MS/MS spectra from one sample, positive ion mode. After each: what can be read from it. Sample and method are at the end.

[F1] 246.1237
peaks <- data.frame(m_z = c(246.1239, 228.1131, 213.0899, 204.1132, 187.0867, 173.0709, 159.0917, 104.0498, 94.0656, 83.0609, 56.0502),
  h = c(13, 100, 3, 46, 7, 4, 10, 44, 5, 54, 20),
  assignment = c("C13H16N3O2+ precursor", "C13H14N3O+ (H2O lost)", NA, "C11H14N3O+ (C2H2O lost)", "C11H11N2O+ (*c1c(C)n(C)n(-c2ccccc2)c1=O)", "C10H9N2O+ (C3H7NO lost)", "C10H11N2+ (C3H5NO2 lost)", "C7H6N+", "C6H8N+", "C4H7N2+", "C3H6N+"))
Call: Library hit: 4-Acetamidoantipyrine; C13H15N3O2; [M+H]+; CC(=O)Nc1c(C)n(C)n(-c2ccccc2)c1=O. Stereochemistry is not determined. Compound class: Azoles. Elutes at 2.6 min.

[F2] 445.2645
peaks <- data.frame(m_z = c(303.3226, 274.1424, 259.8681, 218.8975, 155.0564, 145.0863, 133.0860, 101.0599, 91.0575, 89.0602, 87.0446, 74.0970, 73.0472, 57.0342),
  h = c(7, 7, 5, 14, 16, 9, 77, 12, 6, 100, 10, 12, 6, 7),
  assignment = c(NA, NA, NA, NA, NA, "C7H13O3+", "C6H13O3+", "C5H9O2+", NA, "C4H9O2+", "C4H7O2+", NA, NA, "C3H5O+"))
Call: Likely formula C19H40O11 ([M+H]+, ion C19H41O11+). Class: Glycerolipids. (p = 0.94). Elutes at 2.9 min.

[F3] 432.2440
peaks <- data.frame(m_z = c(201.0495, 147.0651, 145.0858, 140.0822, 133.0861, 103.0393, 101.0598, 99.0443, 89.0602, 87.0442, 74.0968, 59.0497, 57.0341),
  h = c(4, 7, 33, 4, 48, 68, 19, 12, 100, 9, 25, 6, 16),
  assignment = c(NA, "C6H11O4+", "C7H13O3+", NA, "C6H13O3+", "C4H7O3+", "C5H9O2+", "C5H7O2+", "C4H9O2+", "C4H7O2+", NA, "C3H7O+", "C3H5O+"))
Call: Ion formula C17H38NO11+; adduct and structure open. (p = 0.96). Elutes at 2.7 min.

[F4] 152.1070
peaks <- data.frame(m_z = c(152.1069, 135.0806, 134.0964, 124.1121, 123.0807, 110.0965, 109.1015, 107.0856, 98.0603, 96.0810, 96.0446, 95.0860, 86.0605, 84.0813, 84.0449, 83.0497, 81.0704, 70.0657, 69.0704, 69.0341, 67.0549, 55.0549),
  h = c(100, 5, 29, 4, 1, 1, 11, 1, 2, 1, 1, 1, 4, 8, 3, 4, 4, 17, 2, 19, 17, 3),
  assignment = c("C9H14NO+ precursor", "C9H11O+ (NH3 lost)", "C9H12N+ (H2O lost)", "C8H14N+ (CO lost)", "C8H11O+ (CH3N lost)", "C7H12N+ (C2H2O lost)", "C8H13+ (HNCO lost)", "C8H11+ (CH3NO lost)", "C5H8NO+ (C4H6 lost)", "C6H10N+ (C3H4O lost)", "C5H6NO+ (C4H8 lost)", NA, "C4H8NO+ (C5H6 lost)", "C5H10N+ (C4H4O lost)", "C4H6NO+ (C5H8 lost)", "C5H7O+ (C4H7N lost)", "C6H9+ (C3H5NO lost)", "C4H8N+ (C5H6O lost)", "C5H9+ (C4H5NO lost)", "C4H5O+ (C5H9N lost)", "C5H7+ (C4H7NO lost)", "C4H7+ (C5H7NO lost)"))
Call: Ion formula C9H14NO+; adduct and structure open. (p = 0.99). Elutes at 2.7 min.

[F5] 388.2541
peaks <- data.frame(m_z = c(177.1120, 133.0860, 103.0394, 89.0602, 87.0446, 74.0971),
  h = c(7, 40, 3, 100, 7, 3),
  assignment = c("C8H17O4+ (*CCOCCOCCOCCO)", "C6H13O3+ (*CCOCCOCCO)", NA, "C4H9O2+ (*CCOCCO)", "C4H7O2+", NA))
Call: C16H34O9, seen as [M+NH4]+; assigned to Octaethylene glycol, OCCOCCOCCOCCOCCOCCOCCOCCO. Class: Organooxygen compounds. (p = 0.91). Elutes at 2.8 min.
Structure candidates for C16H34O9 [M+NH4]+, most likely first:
- Octaethylene glycol, OCCOCCOCCOCCOCCOCCOCCOCCO 0.91
- none of these 0.09

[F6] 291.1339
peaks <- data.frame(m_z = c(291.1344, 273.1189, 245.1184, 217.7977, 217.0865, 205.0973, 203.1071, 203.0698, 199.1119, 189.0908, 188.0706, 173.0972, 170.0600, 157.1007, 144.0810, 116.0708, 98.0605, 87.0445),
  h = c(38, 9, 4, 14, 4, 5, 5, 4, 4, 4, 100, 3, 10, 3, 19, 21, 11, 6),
  assignment = c("C15H19N2O4+ precursor", NA, NA, NA, "C13H13O3+ (C2H6N2O lost)", "C11H13N2O2+ (C4H6O2 lost)", "C13H15O2+ (C2H4N2O2 lost)", NA, "C14H15O+ (CH4N2O3 lost)", "C12H13O2+", "C11H10NO2+", NA, "C11H8NO+", NA, "C10H10N+", "C5H10NO2+", "C5H8NO+", "C4H7O2+"))
Call: Likely formula C15H18N2O4 ([M+H]+, ion C15H19N2O4+). Class: Indoles and derivatives. (p = 0.97). Elutes at 2.9 min.

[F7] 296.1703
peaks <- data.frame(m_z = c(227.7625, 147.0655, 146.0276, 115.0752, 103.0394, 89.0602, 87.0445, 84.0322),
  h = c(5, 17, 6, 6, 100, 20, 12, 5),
  assignment = c(NA, "C6H11O4+", NA, "C6H11O2+", "C4H7O3+", "C4H9O2+", "C4H7O2+", NA))
Call: Ion formula C12H26NO7+; adduct and structure open. (p = 0.99). Elutes at 2.9 min.

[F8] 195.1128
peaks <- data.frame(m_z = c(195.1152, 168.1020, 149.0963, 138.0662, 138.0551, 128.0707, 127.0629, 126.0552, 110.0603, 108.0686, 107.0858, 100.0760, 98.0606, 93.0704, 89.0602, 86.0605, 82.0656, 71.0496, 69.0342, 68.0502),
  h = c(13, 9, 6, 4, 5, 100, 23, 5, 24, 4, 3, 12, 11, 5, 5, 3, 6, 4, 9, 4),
  assignment = c("C10H15N2O2+ precursor", "C9H14NO2+ (HCN lost)", NA, NA, "C7H8NO2+ (C3H7N lost)", "C6H10NO2+ (C4H5N lost)", NA, "C6H8NO2+ (C4H7N lost)", "C6H8NO+ (C4H7NO lost)", NA, NA, "C5H10NO+ (C5H5NO lost)", "C5H8NO+ (C5H7NO lost)", "C7H9+", NA, NA, "C5H8N+", NA, "C4H5O+", NA))
Call: Ion formula C10H15N2O2+; adduct and structure open. (p = 0.99). Elutes at 3.0 min.

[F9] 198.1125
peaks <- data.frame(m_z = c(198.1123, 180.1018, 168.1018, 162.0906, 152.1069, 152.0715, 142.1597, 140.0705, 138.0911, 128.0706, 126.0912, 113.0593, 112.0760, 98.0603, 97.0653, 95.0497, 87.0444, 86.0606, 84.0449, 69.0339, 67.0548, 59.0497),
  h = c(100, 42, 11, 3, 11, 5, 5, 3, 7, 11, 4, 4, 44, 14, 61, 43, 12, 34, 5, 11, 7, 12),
  assignment = c("C10H16NO3+ precursor", "C10H14NO2+ (H2O lost)", "C9H14NO2+ (CH2O lost)", "C10H12NO+ (2 H2O lost)", "C9H14NO+ (CH2O2 lost)", "C8H10NO2+ (C2H6O lost)", NA, "C7H10NO2+ (C3H6O lost)", "C8H12NO+ (C2H4O2 lost)", "C6H10NO2+ (C4H6O lost)", "C7H12NO+ (C3H4O2 lost)", "C6H9O2+ (C4H7NO lost)", "C6H10NO+ (C4H6O2 lost)", "C5H8NO+", "C6H9O+", "C6H7O+", "C4H7O2+", "C4H8NO+", "C4H6NO+", "C4H5O+", "C5H7+", "C3H7O+"))
Call: Ion formula C10H16NO3+; adduct and structure open. (p = 0.99). Elutes at 3.0 min.

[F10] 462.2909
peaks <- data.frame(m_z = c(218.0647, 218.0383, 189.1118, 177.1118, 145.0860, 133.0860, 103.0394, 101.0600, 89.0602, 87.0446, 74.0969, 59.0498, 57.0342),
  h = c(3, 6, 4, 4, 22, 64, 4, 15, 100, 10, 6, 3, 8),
  assignment = c(NA, NA, "C9H17O4+", NA, "C7H13O3+", "C6H13O3+", NA, "C5H9O2+", "C4H9O2+", "C4H7O2+", NA, NA, "C3H5O+"))
Call: Likely formula C19H40O11 ([M+NH4]+, ion C19H44NO11+). Class: Glycerolipids. (p = 0.99). Elutes at 2.8 min.
Structure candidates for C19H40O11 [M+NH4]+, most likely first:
- OCCOCCOCCOCCOCC(O)COCCOCCOCCOCCO (in silico) 0.06
- OCCOCCOCCOCCOCCOCC(O)COCCOCCOCCO (in silico) 0.05
- none of these 0.89

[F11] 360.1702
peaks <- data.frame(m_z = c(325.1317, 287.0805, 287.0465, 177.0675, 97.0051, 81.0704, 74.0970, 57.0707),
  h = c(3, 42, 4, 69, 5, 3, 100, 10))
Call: No confident match or formula. Elutes at 2.8 min.

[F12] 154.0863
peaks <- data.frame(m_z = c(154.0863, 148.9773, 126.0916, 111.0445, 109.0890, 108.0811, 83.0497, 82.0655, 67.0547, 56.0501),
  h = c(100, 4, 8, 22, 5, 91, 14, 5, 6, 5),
  assignment = c("C8H12NO2+ precursor", NA, "C7H12NO+ (CO lost)", "C6H7O2+ (C2H5N lost)", NA, "C7H10N+ (CH2O2 lost)", "C5H7O+ (C3H5NO lost)", "C5H8N+ (C3H4O2 lost)", "C5H7+ (C3H5NO2 lost)", "C3H6N+ (C5H6O2 lost)"))
Call: Ion formula C8H12NO2+; adduct and structure open. (p = 1.00). Elutes at 2.6 min.

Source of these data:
Source given for the study: environmental samples
Instrument: Q Exactive HF
Preparation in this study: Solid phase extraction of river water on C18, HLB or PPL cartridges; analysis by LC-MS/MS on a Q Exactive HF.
Sample metadata: material: river water dissolved organic matter; extract: HLB solid phase extraction
Study: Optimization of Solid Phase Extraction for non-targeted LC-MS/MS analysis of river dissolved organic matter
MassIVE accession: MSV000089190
